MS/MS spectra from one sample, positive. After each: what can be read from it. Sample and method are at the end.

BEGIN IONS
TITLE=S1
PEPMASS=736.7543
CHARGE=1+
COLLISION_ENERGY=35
109.1006 4
165.0907 7
308.3310 15 C21H42N+
340.3574 11 C22H46NO+
343.3271 3
350.3779 10 C24H48N+
368.3887 21 C24H50NO+
386.3992 4
391.0881 4
396.4209 9
553.9976 3
700.7335 6
718.7427 100 C48H96NO2+ (loss of H2O)
736.7477 23 precursor
END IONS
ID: Ion C48H98NO3+, likely [M+H]+ of C48H97NO3; structure open. Class: Sphingolipids. (p = 0.96). RT = 12.1 min

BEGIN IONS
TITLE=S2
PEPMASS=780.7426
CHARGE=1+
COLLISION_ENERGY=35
85.1009 5 C6H13+
97.1007 4
117.1285 3
122.0670 4
162.0844 4
165.0903 6 C10H13O2+
233.9311 5
302.1248 5
311.8091 6
509.4924 60 C33H65O3+
521.4928 100 C34H65O3+
535.4709 21
762.6523 15
780.7482 6 precursor
END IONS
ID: Ion C49H98NO5+, likely [M+NH4]+ of C49H94O5; structure open. Class: Glycerolipids. (p = 0.97). RT = 12.5 min

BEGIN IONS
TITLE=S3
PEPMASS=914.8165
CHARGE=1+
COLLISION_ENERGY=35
95.0852 25 C7H11+
121.1010 14 C9H13+
264.2687 24 C18H34N+
359.4027 13
486.3402 20
493.4200 14
509.4197 13 C31H57O5+
591.5291 17
601.5180 67 C39H69O4+
615.5337 100 C40H71O4+
617.5485 60 C40H73O4+
627.5368 13
645.6802 14
907.9991 16
END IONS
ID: The ion is C58H108NO6+. Class: Glycerolipids. (p = 1.00). RT = 12.7 min

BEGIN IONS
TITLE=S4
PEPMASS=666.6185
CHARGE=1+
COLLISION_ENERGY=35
81.0696 5 C6H9+
89.0594 4
95.0852 5 C7H11+
109.1008 8 C8H13+
123.1164 5 C9H15+
135.1165 7 C10H15+
147.1164 17 C11H15+
149.1320 5 C11H17+
161.1320 14 C12H17+
175.1480 6 C13H19+
243.2102 4 C18H27+
257.2261 4
259.2415 5 C19H31+
369.3517 100 C27H45+
END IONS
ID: Lipid: CE 18:2 (C45H76O2, [M+NH4]+). RT = 13.0 min

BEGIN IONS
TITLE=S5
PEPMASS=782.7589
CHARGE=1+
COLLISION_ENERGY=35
85.1009 7 C6H13+
186.2391 4
247.2804 4
256.0397 4
495.4760 7 C32H63O3+
498.0354 6
509.4541 10
509.4926 68 C33H65O3+
523.4647 7
523.5076 100 C34H67O3+
537.4872 24
751.0743 5
762.1898 5
779.4940 5
END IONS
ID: Ion C49H100NO5+, likely [M+NH4]+ of C49H96O5; structure open. Class: Glycerolipids. (p = 0.97). RT = 13.0 min

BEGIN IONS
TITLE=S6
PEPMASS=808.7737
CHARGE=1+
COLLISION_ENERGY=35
97.1008 4 C7H13+
109.1009 4
114.9771 4
117.9229 4
140.0740 5
143.8168 5
225.1317 5
314.7384 5
363.3252 6 C24H43O2+
509.4926 59 C33H65O3+
523.5070 8 C34H67O3+
537.5225 9 C35H69O3+
549.5232 100 C36H69O3+
563.5020 32
END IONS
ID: Ion C51H102NO5+, likely [M+NH4]+ of C51H98O5; structure open. Class: Glycerolipids. (p = 0.96). RT = 13.0 min

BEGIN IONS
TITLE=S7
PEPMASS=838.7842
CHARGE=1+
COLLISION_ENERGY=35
95.0851 9 C7H11+
97.1008 2
109.1007 6 C8H13+
123.1164 3
137.1318 3
312.1591 2
316.3371 2
354.7368 2
523.4711 4 C33H63O4+
537.4870 37 C34H65O4+
551.5026 47 C35H67O4+
565.5182 100 C36H69O4+
579.5338 27 C37H71O4+
593.5477 8 C38H73O4+
END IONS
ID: triacylglycerol; TG 49:0; C52H100O6; [M+NH4]+. Sum composition; the individual chains are not resolved. RT = 13.2 min

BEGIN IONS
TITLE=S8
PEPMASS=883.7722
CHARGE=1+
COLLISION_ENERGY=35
95.0851 1 C7H11+
109.1007 1 C8H13+
577.5179 2 C37H69O4+
579.5330 2 C37H71O4+
599.4999 3 C37H68NaO4+
601.5147 1 C37H70NaO4+
605.5497 2 C39H73O4+
627.5319 2 C39H72NaO4+
883.7699 100 precursor
END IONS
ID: Ion C55H104NaO6+, likely [M+Na]+ of C55H104O6; structure open. Class: Glycerolipids. (p = 0.96). RT = 13.4 min

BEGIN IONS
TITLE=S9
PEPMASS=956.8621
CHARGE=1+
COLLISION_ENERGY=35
123.1162 11 C9H15+
163.1472 13 C12H19+
343.0810 14
599.5027 60 C39H67O4+
657.5832 37
659.5969 100 C43H79O4+
707.4572 17
767.8338 19 C55H107+
852.7041 18
END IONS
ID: Best ion formula, uncertain: C61H114NO6+. RT = 13.5 min

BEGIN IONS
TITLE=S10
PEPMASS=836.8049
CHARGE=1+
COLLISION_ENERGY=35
89.0594 99
133.0855 78
177.1117 40
186.8675 18
206.9577 17
227.8084 16
282.9368 17
297.3423 17
382.8171 25
447.2148 22
537.5232 83 C35H69O3+
563.5386 100 C37H71O3+
628.3234 23
706.8572 23
END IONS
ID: Ion C53H106NO5+, likely [M+NH4]+ of C53H102O5; structure open. Class: Glycerolipids. (p = 0.92). RT = 13.6 min

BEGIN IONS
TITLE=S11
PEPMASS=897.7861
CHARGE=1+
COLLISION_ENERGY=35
95.0853 4 C7H11+
99.0403 3
142.8862 4
149.9075 4
183.0553 5
203.0681 7 C10H12NaO3+
308.3683 5
469.3647 45
472.3092 6
589.5283 6
631.0235 5
707.0573 6
897.7870 100 precursor
END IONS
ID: Best ion formula, uncertain: C56H106NaO6+. RT = 13.6 min

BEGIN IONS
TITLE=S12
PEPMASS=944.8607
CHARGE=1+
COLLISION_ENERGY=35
109.1008 18 C8H13+
383.8896 15
572.3809 16
575.5027 20 C37H67O4+
577.5181 45 C37H69O4+
591.5405 19
601.5197 18
631.5645 25 C41H75O4+
638.6372 18
645.5801 100 C42H77O4+
647.5972 35 C42H79O4+
671.5999 27
673.6109 41 C44H81O4+
709.8125 19
END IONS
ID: Lipid: TG 57:3 (C60H110O6, [M+NH4]+). Sum composition; the individual chains are not resolved. RT = 13.6 min

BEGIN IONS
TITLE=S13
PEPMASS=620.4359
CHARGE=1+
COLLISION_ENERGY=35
76.9004 19
89.0594 71 C4H9O2+
121.0644 29 C8H9O+
133.0855 88
227.1998 26 C14H27O2+
233.1893 44 C16H25O+
266.7872 19
277.2156 44 C18H29O2+
405.0511 18
491.2864 17
508.5662 20
596.6196 17
603.4084 43 C32H59O10+ (loss of NH3)
620.4383 100 precursor
END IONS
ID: Ion C32H62NO10+, likely [M+NH4]+ of C32H58O10; structure open. (p = 0.93). RT = 13.7 min.
Structure candidates for C32H58O10 [M+NH4]+, most likely first: Igepal CA, CC(C)(C)CC(C)(C)c1ccc(OCCOCCOCCOCCOCCOCCOCCOCCOCCO)cc1 (29%) | CCCCCCCCc1ccc(OCCOCCOCCOCCOCCOCCOCCOCCOCCO)cc1 (17%) | CCCCCCCCc1ccccc1OCCOCCOCCOCCOCCOCCOCCOCCOCCO (3%) | none of these (51%)

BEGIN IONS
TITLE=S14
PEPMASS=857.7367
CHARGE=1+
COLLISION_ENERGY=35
133.0855 3
149.0957 2
163.1115 5 C11H15O+
165.0907 30 C10H13O2+
177.0906 4
191.1064 3
205.1219 5 C13H17O2+
219.1375 2
233.1528 2
429.3721 100 C29H49O2+
END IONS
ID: The ion is C58H97O4+. Class: Prenol lipids. Another ion of the same compound would help confirm this. (p = 0.96). RT = 13.7 min

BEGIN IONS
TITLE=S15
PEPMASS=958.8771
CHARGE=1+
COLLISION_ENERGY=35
97.1007 7 C7H13+
163.1482 6 C12H19+
344.1604 7
439.1607 7
575.5021 23 C37H67O4+
577.5179 7 C37H69O4+
589.5160 7 C38H69O4+
603.5330 37 C39H71O4+
631.5634 17 C41H75O4+
659.5957 100 C43H79O4+
661.6070 8
685.6113 19 C45H81O4+
687.6275 26 C45H83O4+
757.9200 7
END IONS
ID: Level 3: TG 58:3 | C61H112O6 | [M+NH4]+. Only the total of carbons and double bonds is known. RT = 13.8 min

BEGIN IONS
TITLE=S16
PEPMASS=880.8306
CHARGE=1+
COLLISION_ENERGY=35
95.0854 6 C7H11+
97.1010 2
109.1009 4
552.5063 2
579.5338 48 C37H71O4+
580.5369 100
607.5649 24 C39H75O4+
608.5684 57
END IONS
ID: Level 3: TG 52:0 | C55H106O6 | [M+NH4]+. RT = 13.9 min

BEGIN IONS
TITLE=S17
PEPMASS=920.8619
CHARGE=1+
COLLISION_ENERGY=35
95.0852 21 C7H11+
133.0857 17
563.5017 23 C36H67O4+
577.5184 16 C37H69O4+
591.5331 22 C38H71O4+
593.5488 28 C38H73O4+
605.5497 100 C39H73O4+
607.5657 20 C39H75O4+
619.5643 53 C40H75O4+
621.5802 78 C40H77O4+
633.5806 38 C41H77O4+
647.5969 23 C42H79O4+
649.6106 26 C42H81O4+
661.6102 20 C43H81O4+
END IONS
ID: Lipid: TG 55:1 (C58H110O6, [M+NH4]+). Only the total of carbons and double bonds is known. RT = 14.0 min

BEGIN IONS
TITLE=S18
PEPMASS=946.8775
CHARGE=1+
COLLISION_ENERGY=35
95.0854 18 C7H11+
563.5063 12
575.5018 13 C37H67O4+
577.5171 46 C37H69O4+
591.5356 14
603.5348 13 C39H71O4+
631.5656 12 C41H75O4+
633.5809 16 C41H77O4+
647.5964 100 C42H79O4+
649.6122 14 C42H81O4+
659.5924 15
661.6157 19
673.6125 32 C44H81O4+
675.6276 37 C44H83O4+
END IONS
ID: Lipid: TG 57:2 (C60H112O6, [M+NH4]+). Sum composition; the individual chains are not resolved. RT = 14.0 min

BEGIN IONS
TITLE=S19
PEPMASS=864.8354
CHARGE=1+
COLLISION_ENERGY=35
109.1008 10 C8H13+
133.0857 36
177.1118 22
216.7985 13
244.7952 14
333.0610 17
450.0077 14
496.7885 17
518.6746 13
537.5273 21
563.5388 53 C37H71O3+
565.5546 100 C37H73O3+
591.5699 92 C39H75O3+
847.5952 17
END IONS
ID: Best ion formula, uncertain: C55H110NO5+. RT = 14.1 min

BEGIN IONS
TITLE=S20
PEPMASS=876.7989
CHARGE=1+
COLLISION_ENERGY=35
95.0853 6 C7H11+
97.1009 3
109.1009 4 C8H13+
121.1009 3
135.1165 4
165.0908 36 C10H13O2+
166.0941 8
265.2523 5 C18H33O+
429.3725 11 C29H49O2+
430.3759 11
575.5026 5 C37H67O4+
577.5179 100 C37H69O4+
603.5339 54 C39H71O4+
605.5475 4
END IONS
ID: Ion C55H106NO6+, likely [M+NH4]+ of C55H102O6; structure open. Class: Glycerolipids. (p = 0.98). RT = 14.2 min

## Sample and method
Source: Homo sapiens
Instrument: Obitrap ID-X Tribrid
Clinical group: deceased body donor
Material: tibial bone
Decomposition stage: Skeletonised
Time: 219 days post-mortem
Method: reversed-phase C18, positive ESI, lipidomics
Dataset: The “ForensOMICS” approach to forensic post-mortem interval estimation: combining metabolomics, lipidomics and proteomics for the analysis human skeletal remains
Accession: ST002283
